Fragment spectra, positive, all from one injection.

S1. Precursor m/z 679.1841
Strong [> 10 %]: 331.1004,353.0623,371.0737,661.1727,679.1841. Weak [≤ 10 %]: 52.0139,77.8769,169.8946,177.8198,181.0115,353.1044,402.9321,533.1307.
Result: Ion C29H36NaO17+, likely [M+Na]+ of C29H36O17; structure open. Estimated probability 0.99. Retention 195 s.
Annotated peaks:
- 181.0115: C6H6NaO5+
- 331.1004: C12H20NaO9+
- 371.0737: C17H16NaO8+
- 533.1307: C25H25O13+ (C4H11NaO4 lost)
- 661.1727: C29H34NaO16+ (H2O lost)
- 679.1841: C29H36NaO17+ (precursor)

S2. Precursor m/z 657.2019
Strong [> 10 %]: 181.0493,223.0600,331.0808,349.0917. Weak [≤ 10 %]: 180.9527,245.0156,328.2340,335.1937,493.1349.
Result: The ion is C29H37O17+. Likely class: Flavonoids. Estimated probability 0.97. Retention 195 s.
Annotated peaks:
- 181.0493: C9H9O4+
- 223.0600: C11H11O5+
- 331.0808: C17H15O7+
- 349.0917: C17H17O8+

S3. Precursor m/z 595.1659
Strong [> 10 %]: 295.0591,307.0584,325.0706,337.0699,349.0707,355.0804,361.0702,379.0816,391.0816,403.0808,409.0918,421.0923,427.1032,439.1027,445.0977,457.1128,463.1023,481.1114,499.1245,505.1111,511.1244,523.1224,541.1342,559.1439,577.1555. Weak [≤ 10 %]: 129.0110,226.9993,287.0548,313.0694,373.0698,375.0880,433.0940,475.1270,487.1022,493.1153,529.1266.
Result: Neutral formula C27H30O15 ([M+H]+); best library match Vicenin 2, SMILES O=c1cc(-c2ccc(O)cc2)oc2c(C3OC(CO)C(O)C(O)C3O)c(O)c(C3OC(CO)C(O)C(O)C3O)c(O)c12. Compound class: Phenylpropanoids and polyketides / Flavonoids. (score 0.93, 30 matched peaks). Retention 195 s.
Annotated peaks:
- 287.0548: C15H11O6+
- 325.0706: C18H13O6+
- 427.1032: C22H19O9+ (C5H12O6 lost)
- 433.0940: C24H17O8+ (C3H14O7 lost)
- 445.0977: C18H21O13+ (C9H10O2 lost)
- 457.1128: C23H21O10+ (C4H10O5 lost)
- 463.1023: C25H19O9+ (C2H12O6 lost)
- 493.1153: C26H21O10+ (CH10O5 lost)
- 499.1245: C25H23O11+ (C2H8O4 lost)
- 511.1244: C26H23O11+ (CH8O4 lost)
- 541.1342: C27H25O12+ (3 H2O lost)
- 559.1439: C27H27O13+ (2 H2O lost)

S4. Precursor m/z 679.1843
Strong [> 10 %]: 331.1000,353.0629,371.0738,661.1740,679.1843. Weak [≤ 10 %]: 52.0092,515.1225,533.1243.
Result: Ion C29H36NaO17+, likely [M+Na]+ of C29H36O17; structure open. Estimated probability 0.99. Retention 196 s.
Annotated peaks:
- 331.1000: C12H20NaO9+
- 353.0629: C17H14NaO7+
- 371.0738: C17H16NaO8+
- 515.1225: C16H28NaO17+ (C13H8 lost)
- 661.1740: C29H34NaO16+ (H2O lost)
- 679.1843: C29H36NaO17+ (precursor)

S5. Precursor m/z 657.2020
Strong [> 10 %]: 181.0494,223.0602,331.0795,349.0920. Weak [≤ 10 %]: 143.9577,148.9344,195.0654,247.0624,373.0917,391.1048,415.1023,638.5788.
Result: Ion C29H37O17+, likely [M+H]+ of C29H36O17; structure open. Likely class: Flavonoids. Estimated probability 0.96. Retention 196 s.
Annotated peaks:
- 181.0494: C9H9O4+
- 223.0602: C11H11O5+
- 349.0920: C17H17O8+
- 415.1023: C21H19O9+

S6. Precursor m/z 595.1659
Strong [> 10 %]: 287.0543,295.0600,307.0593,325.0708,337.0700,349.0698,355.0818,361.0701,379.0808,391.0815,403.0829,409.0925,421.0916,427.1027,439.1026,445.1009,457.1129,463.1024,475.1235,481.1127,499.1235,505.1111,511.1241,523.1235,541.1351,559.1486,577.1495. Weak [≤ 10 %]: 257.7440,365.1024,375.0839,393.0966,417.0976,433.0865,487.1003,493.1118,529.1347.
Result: Vicenin 2, C27H30O15, [M+H]+, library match (level 2). SMILES OCC1OC(c2c(O)c(C3OC(CO)C(O)C(O)C3O)c(O)c3c(=O)cc(-c4ccc(O)cc4)oc23)C(O)C(O)C1O. Class: Phenylpropanoids and polyketides > Flavonoids. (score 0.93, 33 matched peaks). Retention 196 s.
Annotated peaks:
- 295.0600: C17H11O5+
- 325.0708: C18H13O6+
- 337.0700: C19H13O6+
- 355.0818: C19H15O7+
- 365.1024: C21H17O6+
- 427.1027: C22H19O9+ (C5H12O6 lost)
- 457.1129: C23H21O10+ (C4H10O5 lost)
- 463.1024: C25H19O9+ (C2H12O6 lost)
- 481.1127: C25H21O10+ (C2H10O5 lost)
- 499.1235: C25H23O11+ (C2H8O4 lost)
- 511.1241: C26H23O11+ (CH8O4 lost)
- 523.1235: C27H23O11+ (H8O4 lost)
- 541.1351: C27H25O12+ (3 H2O lost)

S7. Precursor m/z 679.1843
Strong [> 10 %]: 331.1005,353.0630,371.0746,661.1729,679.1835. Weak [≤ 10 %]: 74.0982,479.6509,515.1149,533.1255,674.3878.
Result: Ion C29H36NaO17+, likely [M+Na]+ of C29H36O17; structure open. Estimated probability 0.99. Retention 197 s.
Annotated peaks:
- 331.1005: C12H20NaO9+
- 353.0630: C17H14NaO7+
- 371.0746: C17H16NaO8+
- 533.1255: C23H26NaO13+ (C6H10O4 lost)
- 661.1729: C29H34NaO16+ (H2O lost)
- 679.1835: C29H36NaO17+ (precursor)

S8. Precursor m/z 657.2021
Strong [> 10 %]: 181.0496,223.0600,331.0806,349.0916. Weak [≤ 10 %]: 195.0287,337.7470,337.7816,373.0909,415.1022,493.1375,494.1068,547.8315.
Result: Ion C29H37O17+, likely [M+H]+ of C29H36O17; structure open. Likely class: Flavonoids. Estimated probability 0.96. Retention 197 s.
Annotated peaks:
- 181.0496: C9H9O4+
- 223.0600: C11H11O5+
- 331.0806: C17H15O7+
- 349.0916: C17H17O8+

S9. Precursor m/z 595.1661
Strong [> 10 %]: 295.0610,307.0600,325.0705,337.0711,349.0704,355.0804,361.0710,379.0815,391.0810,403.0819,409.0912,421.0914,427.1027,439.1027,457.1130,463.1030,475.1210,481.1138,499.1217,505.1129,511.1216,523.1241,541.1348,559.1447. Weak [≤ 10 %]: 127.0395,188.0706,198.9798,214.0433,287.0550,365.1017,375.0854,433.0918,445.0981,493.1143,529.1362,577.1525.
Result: Putatively Vicenin 2 (C27H30O15, [M+H]+): O=c1cc(-c2ccc(O)cc2)oc2c(C3OC(CO)C(O)C(O)C3O)c(O)c(C3OC(CO)C(O)C(O)C3O)c(O)c12. Belongs to Phenylpropanoids and polyketides > Flavonoids. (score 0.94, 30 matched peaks). Retention 198 s.
Annotated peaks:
- 287.0550: C15H11O6+
- 295.0610: C17H11O5+
- 307.0600: C18H11O5+
- 325.0705: C18H13O6+
- 337.0711: C19H13O6+
- 365.1017: C21H17O6+
- 427.1027: C22H19O9+ (C5H12O6 lost)
- 433.0918: C24H17O8+ (C3H14O7 lost)
- 445.0981: C18H21O13+ (C9H10O2 lost)
- 457.1130: C23H21O10+ (C4H10O5 lost)
- 463.1030: C25H19O9+ (C2H12O6 lost)
- 481.1138: C25H21O10+ (C2H10O5 lost)
- 493.1143: C26H21O10+ (CH10O5 lost)
- 505.1129: C27H21O10+ (H10O5 lost)
- 523.1241: C27H23O11+ (H8O4 lost)
- 541.1348: C27H25O12+ (3 H2O lost)
- 559.1447: C27H27O13+ (2 H2O lost)

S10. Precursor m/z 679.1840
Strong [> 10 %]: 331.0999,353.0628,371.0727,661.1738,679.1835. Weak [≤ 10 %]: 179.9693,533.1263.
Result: Ion C29H36NaO17+, likely [M+Na]+ of C29H36O17; structure open. Estimated probability 0.99. Retention 198 s.
Annotated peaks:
- 331.0999: C12H20NaO9+
- 353.0628: C17H14NaO7+
- 533.1263: C23H26NaO13+ (C6H10O4 lost)
- 661.1738: C29H34NaO16+ (H2O lost)
- 679.1835: C29H36NaO17+ (precursor)

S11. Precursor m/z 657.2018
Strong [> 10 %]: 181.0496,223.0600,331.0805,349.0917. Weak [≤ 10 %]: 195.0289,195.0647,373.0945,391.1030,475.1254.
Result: The ion is C29H37O17+. Likely class: Flavonoids. Estimated probability 0.97. Retention 199 s.
Annotated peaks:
- 181.0496: C9H9O4+
- 223.0600: C11H11O5+
- 349.0917: C17H17O8+

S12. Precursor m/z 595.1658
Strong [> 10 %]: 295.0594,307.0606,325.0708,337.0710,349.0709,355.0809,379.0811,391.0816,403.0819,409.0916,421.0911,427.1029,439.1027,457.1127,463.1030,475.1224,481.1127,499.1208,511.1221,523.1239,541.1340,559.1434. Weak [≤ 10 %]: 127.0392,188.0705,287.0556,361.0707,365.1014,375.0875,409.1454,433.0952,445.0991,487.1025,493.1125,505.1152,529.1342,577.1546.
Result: C27H30O15, seen as [M+H]+. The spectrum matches Vicenin 2, OCC1OC(c2c(O)c(C3OC(CO)C(O)C(O)C3O)c3oc(-c4ccc(O)cc4)cc(=O)c3c2O)C(O)C(O)C1O (MSI level 2). Class: Phenylpropanoids and polyketides / Flavonoids. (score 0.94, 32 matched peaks). Retention 199 s.
Annotated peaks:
- 287.0556: C15H11O6+
- 307.0606: C18H11O5+
- 325.0708: C18H13O6+
- 337.0710: C19H13O6+
- 355.0809: C19H15O7+
- 365.1014: C21H17O6+
- 427.1029: C22H19O9+ (C5H12O6 lost)
- 445.0991: C18H21O13+ (C9H10O2 lost)
- 457.1127: C23H21O10+ (C4H10O5 lost)
- 463.1030: C25H19O9+ (C2H12O6 lost)
- 481.1127: C25H21O10+ (C2H10O5 lost)
- 493.1125: C26H21O10+ (CH10O5 lost)
- 505.1152: C27H21O10+ (H10O5 lost)
- 523.1239: C27H23O11+ (H8O4 lost)
- 541.1340: C27H25O12+ (3 H2O lost)

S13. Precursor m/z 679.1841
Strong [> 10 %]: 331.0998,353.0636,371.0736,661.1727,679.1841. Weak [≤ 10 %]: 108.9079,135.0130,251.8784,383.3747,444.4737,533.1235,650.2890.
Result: Ion C29H36NaO17+, likely [M+Na]+ of C29H36O17; structure open. Estimated probability 0.99. Retention 200 s.
Annotated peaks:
- 331.0998: C12H20NaO9+
- 353.0636: C17H14NaO7+
- 371.0736: C17H16NaO8+
- 661.1727: C29H34NaO16+ (H2O lost)
- 679.1841: C29H36NaO17+ (precursor)

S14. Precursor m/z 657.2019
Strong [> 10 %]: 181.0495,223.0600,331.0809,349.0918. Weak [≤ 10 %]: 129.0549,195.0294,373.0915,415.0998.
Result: Ion C29H37O17+, likely [M+H]+ of C29H36O17; structure open. Likely class: Flavonoids. Estimated probability 0.96. Retention 200 s.
Annotated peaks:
- 181.0495: C9H9O4+
- 223.0600: C11H11O5+
- 331.0809: C17H15O7+
- 349.0918: C17H17O8+

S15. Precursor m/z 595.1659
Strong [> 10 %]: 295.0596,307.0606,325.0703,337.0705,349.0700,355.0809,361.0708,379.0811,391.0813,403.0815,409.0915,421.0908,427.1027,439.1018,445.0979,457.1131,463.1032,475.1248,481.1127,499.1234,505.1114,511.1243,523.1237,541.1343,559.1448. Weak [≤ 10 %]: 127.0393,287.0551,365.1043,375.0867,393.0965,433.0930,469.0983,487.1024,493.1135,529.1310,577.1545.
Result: [M+H]+ of Vicenin 2 (C27H30O15); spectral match. O=c1cc(-c2ccc(O)cc2)oc2c(C3OC(CO)C(O)C(O)C3O)c(O)c(C3OC(CO)C(O)C(O)C3O)c(O)c12. Compound class: Flavonoids. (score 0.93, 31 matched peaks). Retention 200 s.
Annotated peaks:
- 287.0551: C15H11O6+
- 295.0596: C17H11O5+
- 307.0606: C18H11O5+
- 325.0703: C18H13O6+
- 337.0705: C19H13O6+
- 355.0809: C19H15O7+
- 427.1027: C22H19O9+ (C5H12O6 lost)
- 433.0930: C24H17O8+ (C3H14O7 lost)
- 445.0979: C18H21O13+ (C9H10O2 lost)
- 457.1131: C23H21O10+ (C4H10O5 lost)
- 463.1032: C25H19O9+ (C2H12O6 lost)
- 481.1127: C25H21O10+ (C2H10O5 lost)
- 493.1135: C26H21O10+ (CH10O5 lost)
- 499.1234: C25H23O11+ (C2H8O4 lost)
- 511.1243: C26H23O11+ (CH8O4 lost)
- 523.1237: C27H23O11+ (H8O4 lost)
- 541.1343: C27H25O12+ (3 H2O lost)
- 559.1448: C27H27O13+ (2 H2O lost)

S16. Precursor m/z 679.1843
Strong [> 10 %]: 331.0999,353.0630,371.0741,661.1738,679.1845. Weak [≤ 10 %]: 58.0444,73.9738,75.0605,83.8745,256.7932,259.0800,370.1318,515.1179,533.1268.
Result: Ion C29H36NaO17+, likely [M+Na]+ of C29H36O17; structure open. Estimated probability 0.99. Retention 201 s.
Annotated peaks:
- 331.0999: C12H20NaO9+
- 353.0630: C17H14NaO7+
- 371.0741: C17H16NaO8+
- 515.1179: C23H24NaO12+ (C6H12O5 lost)
- 533.1268: C23H26NaO13+ (C6H10O4 lost)
- 661.1738: C29H34NaO16+ (H2O lost)
- 679.1845: C29H36NaO17+ (precursor)

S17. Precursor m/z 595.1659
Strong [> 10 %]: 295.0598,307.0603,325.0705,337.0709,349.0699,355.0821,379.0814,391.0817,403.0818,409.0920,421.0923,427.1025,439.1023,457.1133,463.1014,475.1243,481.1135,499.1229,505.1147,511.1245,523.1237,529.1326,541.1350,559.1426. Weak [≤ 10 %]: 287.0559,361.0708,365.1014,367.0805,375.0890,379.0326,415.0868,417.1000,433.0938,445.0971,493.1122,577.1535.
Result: Putatively Vicenin 2 (C27H30O15, [M+H]+): O=c1cc(-c2ccc(O)cc2)oc2c(C3OC(CO)C(O)C(O)C3O)c(O)c(C3OC(CO)C(O)C(O)C3O)c(O)c12. Compound class: Flavonoids. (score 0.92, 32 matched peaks). Retention 202 s.
Annotated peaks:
- 287.0559: C15H11O6+
- 295.0598: C17H11O5+
- 307.0603: C18H11O5+
- 325.0705: C18H13O6+
- 337.0709: C19H13O6+
- 355.0821: C19H15O7+
- 365.1014: C21H17O6+
- 367.0805: C20H15O7+
- 427.1025: C22H19O9+ (C5H12O6 lost)
- 433.0938: C24H17O8+ (C3H14O7 lost)
- 445.0971: C18H21O13+ (C9H10O2 lost)
- 457.1133: C23H21O10+ (C4H10O5 lost)
- 481.1135: C25H21O10+ (C2H10O5 lost)
- 493.1122: C26H21O10+ (CH10O5 lost)
- 499.1229: C25H23O11+ (C2H8O4 lost)
- 505.1147: C27H21O10+ (H10O5 lost)
- 511.1245: C26H23O11+ (CH8O4 lost)
- 523.1237: C27H23O11+ (H8O4 lost)
- 541.1350: C27H25O12+ (3 H2O lost)

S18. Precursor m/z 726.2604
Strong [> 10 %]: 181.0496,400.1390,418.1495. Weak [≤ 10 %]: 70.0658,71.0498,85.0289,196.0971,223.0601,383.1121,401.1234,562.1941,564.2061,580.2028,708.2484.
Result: The ion is C33H44NO17+. Estimated probability 0.91. Retention 202 s.
Annotated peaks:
- 70.0658: C4H8N+
- 181.0496: C9H9O4+
- 223.0601: C11H11O5+
- 383.1121: C21H19O7+
- 400.1390: C21H22NO7+
- 418.1495: C21H24NO8+
- 580.2028: C27H34NO13+ (C6H10O4 lost)
- 708.2484: C33H42NO16+ (H2O lost)

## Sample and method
Organism or sample type: Goeppertia ornata
Mass spectrometer: Orbitrap Fusion
Sample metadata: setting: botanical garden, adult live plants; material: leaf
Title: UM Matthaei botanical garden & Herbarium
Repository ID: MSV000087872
